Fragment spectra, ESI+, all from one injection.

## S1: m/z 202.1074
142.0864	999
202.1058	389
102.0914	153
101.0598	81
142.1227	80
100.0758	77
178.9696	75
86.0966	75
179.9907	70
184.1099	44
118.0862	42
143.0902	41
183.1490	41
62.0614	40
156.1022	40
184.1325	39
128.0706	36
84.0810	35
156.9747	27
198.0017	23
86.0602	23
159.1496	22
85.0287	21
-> Ion formula C9H16NO4+; adduct and structure open. Estimated probability 1.00. Retention 21 s.
Peak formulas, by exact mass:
- 86.0966 = C5H12N+
- 100.0758 = C5H10NO+
- 101.0598 = C5H9O2+
- 102.0914 = C5H12NO+
- 118.0862 = C5H12NO2+
- 142.0864 = C7H12NO2+
- 156.1022 = C8H14NO2+
- 202.1058 = precursor

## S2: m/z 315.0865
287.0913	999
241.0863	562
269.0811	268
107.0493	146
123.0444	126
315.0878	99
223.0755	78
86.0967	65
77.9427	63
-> Ion formula C17H15O6+; adduct and structure open. Estimated probability 1.00. Retention 156 s.
Peak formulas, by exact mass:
- 107.0493 = C7H7O+
- 123.0444 = C7H7O2+
- 223.0755 = C15H11O2+
- 241.0863 = C15H13O3+
- 269.0811 = C16H13O4+
- 287.0913 = C16H15O5+
- 315.0878 = precursor

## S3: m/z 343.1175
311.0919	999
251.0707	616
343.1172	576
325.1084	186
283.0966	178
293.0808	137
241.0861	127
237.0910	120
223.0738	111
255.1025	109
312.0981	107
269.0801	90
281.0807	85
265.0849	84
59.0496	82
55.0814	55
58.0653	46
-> Ion formula C19H19O6+; adduct and structure open. Estimated probability 1.00. Retention 163 s.
Peak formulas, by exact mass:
- 59.0496 = C3H7O+
- 237.0910 = C16H13O2+
- 241.0861 = C15H13O3+
- 251.0707 = C16H11O3+
- 255.1025 = C16H15O3+
- 269.0801 = C16H13O4+
- 281.0807 = C17H13O4+
- 283.0966 = C17H15O4+
- 293.0808 = C18H13O4+
- 311.0919 = C18H15O5+
- 343.1172 = precursor

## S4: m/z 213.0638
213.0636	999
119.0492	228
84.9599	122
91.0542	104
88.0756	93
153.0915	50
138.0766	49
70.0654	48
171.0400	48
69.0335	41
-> Ion formula C10H10N2NaO2+; adduct and structure open. This ion alone may not settle the call. Estimated probability 0.97. Retention 169 s.
Peak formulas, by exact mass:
- 69.0335 = C4H5O+
- 70.0654 = C4H8N+
- 91.0542 = C7H7+
- 119.0492 = C8H7O+
- 213.0636 = precursor

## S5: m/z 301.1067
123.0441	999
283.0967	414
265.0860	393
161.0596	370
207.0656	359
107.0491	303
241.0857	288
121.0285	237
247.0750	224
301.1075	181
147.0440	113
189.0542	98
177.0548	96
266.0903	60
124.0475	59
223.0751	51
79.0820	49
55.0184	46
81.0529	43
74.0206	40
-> Likely formula C17H16O5 ([M+H]+, ion C17H17O5+). Estimated probability 0.91. Retention 177 s.
Peak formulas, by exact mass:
- 55.0184 = C3H3O+
- 107.0491 = C7H7O+
- 121.0285 = C7H5O2+
- 123.0441 = C7H7O2+
- 147.0440 = C9H7O2+
- 161.0596 = C10H9O2+
- 177.0548 = C10H9O3+
- 189.0542 = C11H9O3+
- 207.0656 = C11H11O4+
- 223.0751 = C15H11O2+
- 241.0857 = C15H13O3+
- 247.0750 = C17H11O2+
- 265.0860 = C17H13O3+
- 283.0967 = C17H15O4+
- 301.1075 = precursor

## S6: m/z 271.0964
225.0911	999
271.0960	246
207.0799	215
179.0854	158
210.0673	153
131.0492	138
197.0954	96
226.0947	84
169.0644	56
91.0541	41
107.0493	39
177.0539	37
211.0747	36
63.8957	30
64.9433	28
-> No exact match. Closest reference: Ketoprofen, CC(C(=O)O)c1cccc(C(=O)c2ccccc2)c1 ([M+H]+ 255.1016), shifted by +15.9949 (+O). That gives C16H14O4 ([M+H]+). The scaffold is a hypothesis. Retention 183 s.
Peak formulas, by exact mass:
- 131.0492 = C9H7O+
- 177.0539 = C10H9O3+
- 197.0954 = C14H13O+
- 207.0799 = C15H11O+
- 210.0673 = C14H10O2+•
- 211.0747 = C14H11O2+
- 225.0911 = C15H13O2+
- 271.0960 = precursor

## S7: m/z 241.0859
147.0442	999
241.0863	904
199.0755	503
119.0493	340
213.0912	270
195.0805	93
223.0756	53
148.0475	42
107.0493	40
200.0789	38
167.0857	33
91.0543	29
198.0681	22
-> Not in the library, but it fragments like p-coumaric acid (O=C(O)C=Cc1ccc(O)cc1) offset by +76.0313 = +C6H4. Likely C15H12O3, observed as [M+H]+. The formula is firmer than the structure. Retention 216 s.
Peak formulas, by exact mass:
- 91.0543 = C7H7+
- 119.0493 = C8H7O+
- 147.0442 = C9H7O2+
- 167.0857 = C13H11+
- 195.0805 = C14H11O+
- 199.0755 = C13H11O2+
- 223.0756 = C15H11O2+
- 241.0863 = precursor

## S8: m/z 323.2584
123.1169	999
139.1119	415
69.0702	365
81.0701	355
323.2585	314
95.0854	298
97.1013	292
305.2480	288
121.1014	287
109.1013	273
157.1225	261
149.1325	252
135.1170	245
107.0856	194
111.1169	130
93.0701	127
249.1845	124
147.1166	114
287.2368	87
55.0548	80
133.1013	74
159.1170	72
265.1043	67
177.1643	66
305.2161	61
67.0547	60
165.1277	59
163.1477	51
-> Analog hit: FA 18:1;O2 | [M+H-H2O]+ | delta +26.0157 | +C2H2. That gives C20H35O3+. Treat the relationship as a lead only. Retention 267 s.
Peak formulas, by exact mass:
- 55.0548 = C4H7+
- 67.0547 = C5H7+
- 69.0702 = C5H9+
- 81.0701 = C6H9+
- 93.0701 = C7H9+
- 95.0854 = C7H11+
- 97.1013 = C7H13+
- 107.0856 = C8H11+
- 109.1013 = C8H13+
- 111.1169 = C8H15+
- 121.1014 = C9H13+
- 123.1169 = C9H15+
- 133.1013 = C10H13+
- 135.1170 = C10H15+
- 139.1119 = C9H15O+
- 147.1166 = C11H15+
- 149.1325 = C11H17+
- 159.1170 = C12H15+
- 163.1477 = C12H19+
- 165.1277 = C11H17O+
- 177.1643 = C13H21+
- 287.2368 = C20H31O+
- 305.2480 = C20H33O2+
- 323.2585 = precursor

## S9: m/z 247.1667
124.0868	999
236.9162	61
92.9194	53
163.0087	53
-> Ion formula C12H19N6+; adduct and structure open. This ion alone may not settle the call. Estimated probability 0.95. Retention 446 s.
Peak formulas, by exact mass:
- 124.0868 = C6H10N3+

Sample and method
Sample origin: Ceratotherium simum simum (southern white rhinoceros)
Mass spectrometer: Q Exactive
Study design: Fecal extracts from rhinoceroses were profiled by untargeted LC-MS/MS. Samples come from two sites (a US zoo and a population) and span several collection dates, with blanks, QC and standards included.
Latitude and longitude as deposited: 32.88 N, 117.23 W
Sex: female
Material: feces
Setting: zoo
Extract: methanol-water (1:1)
Health: healthy
Method: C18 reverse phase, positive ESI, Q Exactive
Title: SD Zoo - Rhino fecal samples 2019
Tags: Rhino, fecal
